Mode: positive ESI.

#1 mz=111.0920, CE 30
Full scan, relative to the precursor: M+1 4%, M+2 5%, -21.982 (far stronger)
55.055 3 C4H7+ loss of C2H4N2
67.055 3 C5H7+ loss of CH4N2
69.071 2 C5H9+ loss of CH2N2
70.066 34 C4H8N+ loss of C2H3N
79.055 2
81.071 4
82.066 3 C5H8N+ loss of CH3N
83.061 6 C4H7N2+ loss of C2H4
84.081 3 C5H10N+ loss of HCN
93.070 4
94.066 2 C6H8N+ loss of NH3
95.061 45 C5H7N2+ loss of CH4
96.081 3
97.076 3 C5H9N2+ loss of CH2
109.065 3
109.102 2
111.092 100 C6H11N2+ precursor
Assignment: The ion is C6H11N2+. Observed at 1050 s.

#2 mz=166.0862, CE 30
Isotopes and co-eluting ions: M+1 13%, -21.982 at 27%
120.081 100 C8H10N+ phenylalanine immonium
121.084 9
125.107 4
137.060 4 C8H9O2+ loss of CH3N
137.096 4
149.060 5 C9H9O2+ loss of NH3
166.086 15 C9H12NO2+ precursor
Assignment: Phenylalanine, NC(Cc1ccccc1)C(=O)O; C9H11NO2, [M+H]+. No standard was run. Likely class: Carboxylic acids and derivatives. Observed at 1052 s.
Candidates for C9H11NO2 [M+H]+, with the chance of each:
  Phenylalanine, NC(Cc1ccccc1)C(=O)O: 90%
  something else: 10%

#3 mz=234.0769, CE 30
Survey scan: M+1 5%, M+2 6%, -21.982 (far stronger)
57.071 8 C4H9+ loss of C3H8NNaO4S
72.082 11 C4H10N+ loss of C3H7NaO4S
112.073 19 C4H11NNaO+ loss of C3H6O3S
120.972 7
144.993 100 C3H6NaO3S+ loss of C4H11NO
234.077 50 C7H17NNaO4S+ precursor
Assignment: Ion C7H17NNaO4S+, likely [M+Na]+ of C7H17NO4S; structure open. Likely class: Organic sulfonic acids and derivatives. Observed at 1052 s.
Candidates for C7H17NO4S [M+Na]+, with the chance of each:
  C[N+](C)(CCO)CCCS(=O)(=O)[O-]: 40%
  CCN(CCO)CCCS(=O)(=O)O (in silico): 4%
  something else: 56%

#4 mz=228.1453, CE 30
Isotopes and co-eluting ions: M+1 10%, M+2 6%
60.056 6
70.066 5 C4H8N+ loss of C5H10N4O2
99.092 14 C5H11N2+ loss of C4H7N3O2
109.065 4
112.112 7 C7H14N+ loss of C2H4N4O2
121.101 5
123.081 8
129.139 9 C7H17N2+ loss of C2HN3O2
141.000 4
141.102 7 C7H13N2O+ loss of C2H5N3O
167.081 5 C8H11N2O2+ loss of CH7N3
168.113 3 C8H14N3O+ loss of CH4N2O
169.097 86 C8H13N2O2+ loss of CH5N3
170.100 6
181.097 4
211.119 15 C9H15N4O2+ loss of NH3
226.130 4
228.145 100 C9H18N5O2+ precursor
Assignment: Ion C9H18N5O2+, likely [M+H]+ of C9H17N5O2; structure open. Likely class: Carboxylic acids and derivatives. Observed at 1053 s.

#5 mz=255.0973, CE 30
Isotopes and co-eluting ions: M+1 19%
73.029 10 C3H5O2+ loss of C8H10N2O3
123.055 100 C6H7N2O+ loss of C5H8O4
124.059 5
158.027 5
Assignment: Nicotinamide riboside, NC(=O)c1ccc[n+](C2OC(CO)C(O)C2O)c1; C11H15N2O5, [M]+. No standard was run. Likely class: Organooxygen compounds. Observed at 1053 s.
Candidates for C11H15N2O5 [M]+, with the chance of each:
  Nicotinamide riboside, NC(=O)c1ccc[n+](C2OC(CO)C(O)C2O)c1: 92%
  something else: 8%

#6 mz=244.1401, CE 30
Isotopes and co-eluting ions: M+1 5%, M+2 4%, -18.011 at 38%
70.066 11 C4H8N+ loss of C5H10N4O3
84.081 8 C5H10N+ loss of C4H8N4O3
120.081 7
129.139 5 C7H17N2+ loss of C2HN3O3
153.979 5
157.097 4 C7H13N2O2+ loss of C2H5N3O
169.086 7
171.149 4
181.097 4
184.108 11 C8H14N3O2+ loss of CH4N2O
185.092 78 C8H13N2O3+ loss of CH5N3
186.095 5
214.130 6 C8H16N5O2+ loss of CH2O
226.107 4
226.129 10 C9H16N5O2+ loss of H2O
227.114 19 C9H15N4O3+ loss of NH3
244.140 100 C9H18N5O3+ precursor
Assignment: Ion C9H18N5O3+, likely [M+H]+ of C9H17N5O3; structure open. Likely class: Carboxylic acids and derivatives. Observed at 1054 s.
Candidates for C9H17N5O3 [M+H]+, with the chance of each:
  N=C(N)NCCCC1NC(=O)C(CO)NC1=O (in silico): 11%
  something else: 89%

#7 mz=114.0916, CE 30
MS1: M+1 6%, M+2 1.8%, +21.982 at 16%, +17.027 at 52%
55.055 11 C4H7+ loss of C2H5NO
58.066 9 C3H8N+ loss of C3H4O
68.050 13 C4H6N+ loss of C2H6O
69.071 10 C5H9+ loss of CH3NO
70.066 92 C4H8N+ loss of C2H4O
72.082 95 C4H10N+ loss of C2H2O
79.055 4 C6H7+ loss of H2O + NH3
84.081 5 C5H10N+ loss of CH2O
86.061 5 C4H8NO+ loss of C2H4
95.061 19
96.081 45 C6H10N+ loss of H2O
97.065 11 C6H9O+ loss of NH3
98.097 11
112.076 5
112.087 7
112.112 5
114.092 100 C6H12NO+ precursor
Assignment: The ion is C6H12NO+. Observed at 1055 s.

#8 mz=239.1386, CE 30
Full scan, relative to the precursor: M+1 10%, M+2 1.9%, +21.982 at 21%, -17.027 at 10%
56.050 10 C3H6N+ loss of C9H13NO3
74.024 5 C2H4NO2+ loss of C10H15NO
84.081 15 C5H10N+ loss of C7H9NO3
120.012 16
122.027 12
151.983 26
165.138 5 C10H17N2+ loss of C2H2O3
171.113 7 C8H15N2O2+ loss of C4H4O
176.107 8 C11H14NO+ loss of CH5NO2
193.133 100 C11H17N2O+ loss of CH2O2
194.117 4 C11H16NO2+ loss of CH3NO
194.137 11
212.128 14 C11H18NO3+ loss of HCN
221.128 21 C12H17N2O2+ loss of H2O
239.139 73 C12H19N2O3+ precursor
Assignment: The ion is C12H19N2O3+. Observed at 1056 s.

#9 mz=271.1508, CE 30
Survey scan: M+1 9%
60.056 2
152.082 3 C7H10N3O+ loss of C3H9N3O2
153.066 11 C7H9N2O2+ loss of C3H10N4O
194.092 4 C9H12N3O2+ loss of CH7N3O
195.076 36
195.087 12 C8H11N4O2+ loss of C2H8N2O
196.080 3
211.119 8 C9H15N4O2+ loss of CH4N2O
212.103 52 C9H14N3O3+ loss of CH5N3
213.107 5
237.098 12
254.124 25 C10H16N5O3+ loss of NH3
255.128 3
271.151 100 C10H19N6O3+ precursor
Assignment: Ion C10H19N6O3+, likely [M+H]+ of C10H18N6O3; structure open. Likely class: Carboxylic acids and derivatives. Observed at 1057 s.
Candidates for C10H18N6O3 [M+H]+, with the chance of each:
  N=C(N)NCCCC1NC(=O)C(CC(N)=O)NC1=O (in silico): 13%
  something else: 87%

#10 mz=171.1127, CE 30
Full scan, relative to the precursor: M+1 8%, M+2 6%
69.034 2 C4H5O+ loss of C4H10N2O
70.066 2 C4H8N+ loss of C4H7NO2
72.045 3 C3H6NO+ loss of C5H9NO
72.081 9 C4H10N+ loss of C4H5NO2
81.071 5 C6H9+ loss of C2H6N2O2
83.086 2 C6H11+ loss of C2H4N2O2
84.045 1 C4H6NO+ loss of C4H9NO
85.065 2 C5H9O+ loss of C3H6N2O
89.071 7 C3H9N2O+ loss of C5H6O
98.097 2 C6H12N+ loss of C2H3NO2
99.092 4 C5H11N2+ loss of C3H4O2
100.112 4 C6H14N+ loss of C2HNO2
109.065 23 C7H9O+ loss of CH6N2O
109.101 1
110.068 3
111.044 4 C6H7O2+ loss of C2H8N2
111.081 4 C7H11O+ loss of CH4N2O
112.076 2 C6H10NO+ loss of C2H5NO
114.092 3 C6H12NO+ loss of C2H3NO
123.081 6
124.084 2
125.096 6
125.107 16 C7H13N2+ loss of CH2O2
126.091 5 C7H12NO+ loss of CH3NO
126.128 2
142.086 2 C7H12NO2+ loss of CH3N
143.107 2
147.098 2
152.071 2
153.091 3
153.102 2 C8H13N2O+ loss of H2O
154.086 4 C8H12NO2+ loss of NH3
169.079 2
169.086 2
169.097 3
171.113 100 C8H15N2O2+ precursor
Assignment: The ion is C8H15N2O2+. Observed at 1057 s.

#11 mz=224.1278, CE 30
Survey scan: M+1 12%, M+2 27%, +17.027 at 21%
58.066 13 C3H8N+ loss of C9H10O3
60.082 8 C3H10N+ loss of C9H8O3
72.081 3 C4H10N+ loss of C8H8O3
79.055 2 C6H7+ loss of C6H11NO3
84.081 6 C5H10N+ loss of C7H8O3
93.070 11 C7H9+ loss of C5H9NO3
121.065 14 C8H9O+ loss of C4H9NO2
149.023 3
165.055 45 C9H9O3+ loss of C3H9N
166.058 5
167.081 9
178.122 2 C11H16NO+ loss of CH2O2
209.103 3
222.112 3
224.128 100 C12H18NO3+ precursor
Assignment: The ion is C12H18NO3+. Observed at 1058 s.

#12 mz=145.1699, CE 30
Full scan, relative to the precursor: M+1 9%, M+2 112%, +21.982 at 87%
58.066 6 C3H8N+ loss of C5H13N
72.082 100 C4H10N+ loss of C4H11N
75.092 10 C3H11N2+ loss of C5H10
100.112 13 C6H14N+ loss of C2H7N
112.112 22
129.139 26 C7H17N2+ loss of CH4
Assignment: The ion is C8H21N2+. Likely class: Organonitrogen compounds. Observed at 1058 s.

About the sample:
Organism or sample type: Mus musculus gut microbiota
Acquired on: Thermo Q Exactive Orbitrap
Sample metadata: material: culture medium of fecal microbiota; dose: 4 g/L; treatment: 13C-inulin; method: HILIC positive mode; time: 24 h; matrix: Media
Data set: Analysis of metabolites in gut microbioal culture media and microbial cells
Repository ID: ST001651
